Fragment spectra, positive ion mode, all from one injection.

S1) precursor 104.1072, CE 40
{"peaks": [[58.0657, 3, "C3H8N+ dimethyliminium"], [59.0734, 1], [60.0812, 32, "C3H10N+ protonated trimethylamine"], [61.0111, 1], [68.9823, 1], [86.9931, 1], [104.1070, 100, "C5H14NO+ (precursor)"]]}
Interpretation: C5H14NO, seen as [M]+; assigned to Choline, C[N+](C)(C)CCO. Class: Organonitrogen compounds. RT = 54 s.
Possible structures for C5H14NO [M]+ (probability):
- Choline, C[N+](C)(C)CCO (0.93)
- not listed (0.07)

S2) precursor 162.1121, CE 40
{"peaks": [[53.0390, 3, "C4H5+"], [57.0703, 4, "C4H9+"], [58.0655, 2, "C3H8N+"], [60.0449, 3, "C2H6NO+"], [60.0812, 24, "C3H10N+"], [74.0601, 2, "C3H8NO+"], [77.0389, 8, "C6H5+"], [79.0543, 4, "C6H7+"], [84.9596, 4], [85.0289, 11, "C4H5O2+"], [95.0493, 7, "C6H7O+"], [102.0539, 2], [102.0918, 10, "C5H12NO+"], [103.0390, 31, "C4H7O3+"], [105.0329, 2], [121.0645, 9], [133.0280, 19], [134.0678, 2], [135.0440, 22], [145.0337, 4], [156.9749, 3], [162.1123, 100, "C7H16NO3+ (precursor)"]]}
Interpretation: The ion is C7H16NO3+. Class: Organonitrogen compounds. RT = 54 s

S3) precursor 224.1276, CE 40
{"peaks": [[58.0658, 10, "C3H8N+"], [60.0809, 6, "C3H10N+"], [77.0390, 2, "C6H5+"], [79.0545, 17, "C6H7+"], [91.0546, 12, "C7H7+"], [93.0702, 50, "C7H9+"], [94.0731, 4], [95.0490, 2], [119.0485, 7, "C8H7O+"], [121.0648, 19, "C8H9O+"], [165.0541, 34, "C9H9O3+"], [165.0804, 2], [166.0574, 3], [178.0274, 2], [196.0377, 3], [206.0230, 2], [207.0215, 2], [209.0128, 2], [218.1310, 2], [224.1275, 100, "C12H18NO3+ (precursor)"]]}
Interpretation: The ion is C12H18NO3+. RT = 54 s.
Possible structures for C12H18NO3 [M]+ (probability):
- tyrosine betaine, C[N+](C)(C)C(Cc1ccc(O)cc1)C(=O)O (0.10)
- C[N+](C)(C)CC(OC(=O)O)c1ccccc1 (in silico) (0.05)
- not listed (0.85)

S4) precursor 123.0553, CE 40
{"peaks": [[53.0390, 1, "C4H5+"], [77.0392, 1], [78.0341, 2, "C5H4N+"], [80.0498, 24, "C5H6N+"], [81.0533, 1], [95.0493, 9], [96.0440, 5, "C5H6NO+"], [106.0286, 2, "C6H4NO+"], [123.0553, 100, "C6H7N2O+ (precursor)"]]}
Interpretation: Level 2: Nicotinamide | C6H6N2O | [M+H]+ | NC(=O)c1cccnc1. RT = 55 s

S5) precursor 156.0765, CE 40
{"peaks": [[83.0605, 7, "C4H7N2+ (*Cc1cnc[nH]1)"], [93.0450, 4, "C5H5N2+"], [95.0605, 7, "C5H7N2+"], [110.0713, 100, "C5H8N3+ histidine immonium"], [111.0744, 4], [138.9648, 4], [156.0774, 22, "C6H10N3O2+ (precursor)"]]}
Interpretation: histidine, C6H9N3O2, [M+H]+, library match (level 2). SMILES C(=O)(O)C(N)Cc1cnc[nH]1 Regioisomers cannot be ruled out by MS2. Class: Organic acids and derivatives / Carboxylic acids and derivatives. RT = 55 s

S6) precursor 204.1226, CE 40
{"peaks": [[60.0449, 4], [60.0813, 13, "C3H10N+"], [70.0658, 5, "C4H8N+"], [72.0810, 3], [84.0445, 5, "C4H6NO+"], [84.0812, 5, "C5H10N+"], [85.0287, 100, "C4H5O2+"], [86.0321, 4], [112.1129, 4, "C7H14N+"], [138.0550, 4], [145.0500, 9, "C6H9O4+"], [149.0231, 17], [177.0252, 23], [187.0106, 3], [195.0362, 22], [204.1205, 39]]}
Interpretation: The ion is C9H18NO4+. RT = 56 s

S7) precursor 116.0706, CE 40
{"peaks": [[70.0655, 100, "C4H8N+"], [71.0690, 4], [116.0706, 20, "C5H10NO2+ (precursor)"]]}
Interpretation: The ion is C5H10NO2+. Class: Carboxylic acids and derivatives. May be an in-source fragment. RT = 56 s

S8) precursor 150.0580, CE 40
{"peaks": [[56.0500, 100, "C3H6N+"], [57.0535, 3], [61.0111, 54, "C2H5S+"], [68.9827, 27], [74.0244, 5, "C2H4NO2+"], [74.0606, 5, "C3H8NO+"], [82.0141, 28], [84.0451, 5, "C4H6NO+"], [86.9929, 18], [87.0264, 9, "C4H7S+"], [90.9038, 3], [100.0244, 28], [102.0552, 22, "C4H8NO2+"], [104.0530, 82, "C4H10NS+"], [105.0029, 8], [110.0088, 28], [118.0355, 3], [122.0307, 8], [128.0191, 71], [133.0316, 58, "C5H9O2S+"], [146.0308, 4], [150.0581, 12, "C5H12NO2S+ (precursor)"]]}
Interpretation: C5H11NO2S, seen as [M+H]+; assigned to Methionine, CSCCC(N)C(=O)O. Class: Carboxylic acids and derivatives. RT = 56 s.
Possible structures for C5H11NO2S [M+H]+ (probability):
- Methionine, CSCCC(N)C(=O)O (0.91)
- not listed (0.09)

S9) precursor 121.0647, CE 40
{"peaks": [[53.0392, 10, "C4H5+"], [58.9953, 10], [65.0390, 18, "C5H5+"], [69.9666, 7], [76.0222, 20], [77.0387, 10, "C6H5+"], [91.0547, 40, "C7H7+"], [93.0702, 45, "C7H9+"], [95.0497, 18, "C6H7O+"], [98.0218, 12], [103.0547, 48, "C8H7+"], [104.0578, 9], [105.0700, 12], [107.0272, 11], [121.0643, 100, "C8H9O+ (precursor)"]]}
Interpretation: The ion is C8H9O+. RT = 56 s

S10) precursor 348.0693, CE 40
{"peaks": [[85.0291, 3], [97.0283, 4, "C5H5O2+"], [136.0615, 100], [137.0641, 4], [348.0709, 16, "C10H15N5O7P+ (precursor)"]]}
Interpretation: Level 2: adenosine 5'-monophosphate | C10H14N5O7P | [M+H]+ | Nc1ncnc2c1ncn2C1OC(COP(=O)(O)O)C(O)C1O Could also be 3'-AMP (Nc1ncnc2c1ncn2C1OC(CO)C(OP(=O)(O)O)C1O). Belongs to Purine nucleotides. RT = 56 s

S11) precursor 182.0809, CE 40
{"peaks": [[91.0544, 22, "C7H7+"], [95.0493, 9, "C6H7O+"], [105.0335, 8, "C7H5O+"], [119.0491, 31, "C8H7O+"], [123.0439, 45, "C7H7O2+"], [136.0753, 100, "C8H10NO+"], [137.0788, 8], [147.0436, 18, "C9H7O2+"], [165.0542, 44, "C9H9O3+"], [166.0579, 4], [182.0808, 6, "C9H12NO3+ (precursor)"]]}
Interpretation: The ion is C9H12NO3+. RT = 56 s

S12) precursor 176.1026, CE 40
{"peaks": [[70.0656, 97, "C4H8N+"], [86.9924, 3], [107.0857, 3], [113.0094, 9], [113.0710, 69, "C5H9N2O+"], [114.0548, 12, "C5H8NO2+"], [114.0728, 4], [115.0860, 13, "C5H11N2O+"], [116.0708, 10, "C5H10NO2+ (*CCCC(N)C(=O)O)"], [121.1004, 5], [131.0186, 21], [149.0252, 4], [159.0132, 8], [159.0459, 4], [159.0763, 100, "C6H11N2O3+"], [159.1082, 3], [160.0791, 7], [176.1028, 7, "C6H14N3O3+ (precursor)"]]}
Interpretation: Citrulline, C6H13N3O3, [M+H]+, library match (level 2). SMILES NC(=O)NCCCC(N)C(=O)O. Class: Organic acids and derivatives > Carboxylic acids and derivatives. RT = 57 s

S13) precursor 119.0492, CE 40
{"peaks": [[56.0500, 8], [65.0391, 7, "C5H5+"], [74.0605, 13], [91.0545, 100, "C7H7+"], [92.0579, 8], [103.0541, 5], [119.0498, 24, "C8H7O+ (precursor)"]]}
Interpretation: The ion is C8H7O+. RT = 57 s.
Possible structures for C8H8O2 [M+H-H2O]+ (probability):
- Phenylacetic acid, O=C(O)Cc1ccccc1 (0.30)
- not listed (0.70)

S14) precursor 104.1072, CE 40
{"peaks": [[58.0656, 3, "C3H8N+ dimethyliminium"], [59.0735, 1], [60.0812, 29, "C3H10N+ protonated trimethylamine"], [61.0847, 1], [68.9826, 2], [86.9928, 1], [95.0492, 1], [104.1070, 100, "C5H14NO+ (precursor)"]]}
Interpretation: C5H14NO, seen as [M]+; assigned to Choline, C[N+](C)(C)CCO. Class: Organonitrogen compounds. RT = 57 s.
Possible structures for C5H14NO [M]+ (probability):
- Choline, C[N+](C)(C)CCO (0.93)
- not listed (0.07)

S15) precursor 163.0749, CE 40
{"peaks": [[53.0390, 14, "C4H5+"], [57.0339, 7, "C3H5O+"], [57.0704, 22], [60.0446, 16], [77.0389, 41, "C6H5+"], [79.0547, 26, "C6H7+"], [84.9598, 19], [92.0265, 9], [95.0494, 37, "C6H7O+"], [103.0393, 7], [105.0330, 9, "C7H5O+"], [107.0491, 8, "C7H7O+"], [107.0848, 6, "C8H11+"], [120.9665, 6], [121.0645, 44, "C8H9O+"], [133.0282, 100, "C8H5O2+"], [133.0487, 9], [134.0310, 10], [135.0441, 99, "C8H7O2+"], [136.0466, 7], [145.0352, 14], [163.0731, 41]]}
Interpretation: The ion is C10H11O2+. RT = 57 s.
Possible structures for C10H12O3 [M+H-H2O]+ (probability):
- Ethyl 4-methoxybenzoate, CCOC(=O)c1ccc(OC)cc1 (0.36)
- not listed (0.64)

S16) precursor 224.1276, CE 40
{"peaks": [[53.0389, 2], [58.0656, 11, "C3H8N+"], [60.0811, 5, "C3H10N+"], [77.0388, 5, "C6H5+"], [79.0548, 18, "C6H7+"], [84.0805, 2, "C5H10N+"], [91.0543, 14, "C7H7+"], [93.0701, 50, "C7H9+"], [94.0731, 3], [95.0490, 5, "C6H7O+"], [103.0542, 2, "C8H7+"], [119.0495, 9, "C8H7O+"], [121.0645, 19, "C8H9O+"], [129.1027, 2], [165.0541, 42, "C9H9O3+"], [166.0583, 3], [209.0070, 2], [224.1278, 100, "C12H18NO3+ (precursor)"]]}
Interpretation: The ion is C12H18NO3+. RT = 58 s.
Possible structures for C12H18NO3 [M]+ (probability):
- tyrosine betaine, C[N+](C)(C)C(Cc1ccc(O)cc1)C(=O)O (0.10)
- C[N+](C)(C)CC(OC(=O)O)c1ccccc1 (in silico) (0.05)
- not listed (0.85)

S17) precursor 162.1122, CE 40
{"peaks": [[53.0391, 3, "C4H5+"], [57.0338, 2, "C3H5O+"], [57.0703, 5, "C4H9+"], [58.0655, 4, "C3H8N+"], [60.0813, 24, "C3H10N+"], [77.0392, 10, "C6H5+"], [79.0542, 6, "C6H7+"], [84.9598, 6], [85.0288, 13, "C4H5O2+"], [92.0258, 2], [95.0495, 8, "C6H7O+"], [102.0916, 9, "C5H12NO+"], [103.0392, 34, "C4H7O3+"], [105.0329, 3], [120.0228, 2], [121.0655, 10], [133.0281, 24], [134.0682, 3], [135.0443, 24], [145.0332, 6], [156.9758, 3], [162.1124, 100, "C7H16NO3+ (precursor)"]]}
Interpretation: The ion is C7H16NO3+. Class: Organonitrogen compounds. RT = 58 s

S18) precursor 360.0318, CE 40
{"peaks": [[70.0656, 96, "C4H8N+"], [86.0969, 50, "C5H12N+"], [111.0564, 29, "C5H12K+"], [144.9326, 29], [273.1440, 41], [360.0322, 100, "C11H15KNO10+ (precursor)"]]}
Interpretation: Ion C11H15KNO10+, likely [M+K]+ of C11H15NO10; structure open. Class: Carboxylic acids and derivatives. This ion alone may not settle the call. RT = 58 s

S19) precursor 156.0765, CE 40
{"peaks": [[83.0604, 8, "C4H7N2+ (*Cc1cnc[nH]1)"], [93.0443, 5, "C5H5N2+"], [95.0607, 7, "C5H7N2+"], [110.0713, 100, "C5H8N3+ histidine immonium"], [111.0745, 5], [156.0766, 18, "C6H10N3O2+ (precursor)"]]}
Interpretation: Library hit: histidine; C6H9N3O2; [M+H]+; NC(Cc1cnc[nH]1)C(=O)O. RT = 58 s

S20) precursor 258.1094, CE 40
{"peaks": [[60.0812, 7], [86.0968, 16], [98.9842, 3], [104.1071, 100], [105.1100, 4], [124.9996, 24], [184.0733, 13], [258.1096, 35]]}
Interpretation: Unassigned. RT = 59 s

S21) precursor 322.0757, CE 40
{"peaks": [[56.0502, 33, "C3H6N+"], [67.0185, 9, "C4H3O+"], [84.0448, 100, "C4H6NO+"], [85.0291, 17, "C4H5O2+"], [102.0554, 30, "C4H8NO2+"], [129.0182, 12, "C5H5O4+"], [130.0505, 29, "C5H8NO3+"], [138.0196, 14, "C6H4NO3+"], [152.0313, 11], [156.0287, 14, "C6H6NO4+"], [166.0497, 28, "C8H8NO3+"], [176.0344, 29, "C9H6NO3+"], [194.0443, 84, "C9H8NO4+"], [212.0545, 74, "C9H10NO5+"], [240.0534, 33], [258.0606, 60, "C10H12NO7+"], [276.0729, 37], [286.0566, 19, "C11H12NO8+"], [304.0688, 14]]}
Interpretation: Ion C11H16NO10+, likely [M+H]+ of C11H15NO10; structure open. Class: Carboxylic acids and derivatives. RT = 59 s.
Possible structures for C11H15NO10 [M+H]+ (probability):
- O=C(O)CCC(NC(=O)CC(O)(CC(=O)O)C(=O)O)C(=O)O (0.37)
- O=C(O)CCC(NC(=O)C(O)(CC(=O)O)CC(=O)O)C(=O)O (0.11)
- NC(CCC(=O)O)C(=O)OC(CC(=O)O)(CC(=O)O)C(=O)O (0.06)
- not listed (0.46)

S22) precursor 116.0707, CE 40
{"peaks": [[70.0655, 100, "C4H8N+"], [71.0692, 5], [116.0705, 19, "C5H10NO2+ (precursor)"]]}
Interpretation: The ion is C5H10NO2+. Class: Carboxylic acids and derivatives. May be an in-source fragment. RT = 59 s

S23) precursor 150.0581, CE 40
{"peaks": [[56.0500, 100, "C3H6N+"], [61.0111, 54, "C2H5S+"], [66.0426, 5], [68.9825, 48], [74.0604, 5, "C3H8NO+"], [82.0140, 49], [86.9930, 26], [87.0265, 11, "C4H7S+"], [90.9033, 6], [100.0246, 40], [102.0547, 24, "C4H8NO2+"], [104.0530, 87, "C4H10NS+"], [105.0027, 12], [110.0089, 41], [111.0439, 5], [118.0343, 5], [122.0319, 10], [123.0438, 6], [128.0190, 94], [133.0315, 61, "C5H9O2S+"], [146.0289, 7], [150.0573, 14, "C5H12NO2S+ (precursor)"]]}
Interpretation: C5H11NO2S, seen as [M+H]+; assigned to Methionine, CSCCC(N)C(=O)O. RT = 59 s.
Possible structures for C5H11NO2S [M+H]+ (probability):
- Methionine, CSCCC(N)C(=O)O (0.90)
- not listed (0.10)

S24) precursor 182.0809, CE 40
{"peaks": [[91.0544, 22, "C7H7+"], [95.0493, 9, "C6H7O+"], [105.0334, 7, "C7H5O+"], [119.0490, 31, "C8H7O+"], [123.0439, 43, "C7H7O2+"], [136.0753, 100, "C8H10NO+"], [137.0788, 8], [147.0436, 17, "C9H7O2+"], [165.0541, 44, "C9H9O3+"], [166.0575, 4], [182.0809, 5, "C9H12NO3+ (precursor)"]]}
Interpretation: The ion is C9H12NO3+. Class: Carboxylic acids and derivatives. RT = 60 s

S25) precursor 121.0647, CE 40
{"peaks": [[54.9799, 6], [65.0392, 11, "C5H5+"], [76.0218, 13], [77.0388, 12, "C6H5+"], [91.0543, 37, "C7H7+"], [93.0704, 47, "C7H9+"], [95.0492, 18, "C6H7O+"], [103.0545, 46, "C8H7+"], [105.0705, 9], [113.8885, 7], [121.0653, 100, "C8H9O+ (precursor)"]]}
Interpretation: The ion is C8H9O+. RT = 60 s

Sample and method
Species: Homo sapiens
Instrument: Thermo Orbitrap Exploris 120
Run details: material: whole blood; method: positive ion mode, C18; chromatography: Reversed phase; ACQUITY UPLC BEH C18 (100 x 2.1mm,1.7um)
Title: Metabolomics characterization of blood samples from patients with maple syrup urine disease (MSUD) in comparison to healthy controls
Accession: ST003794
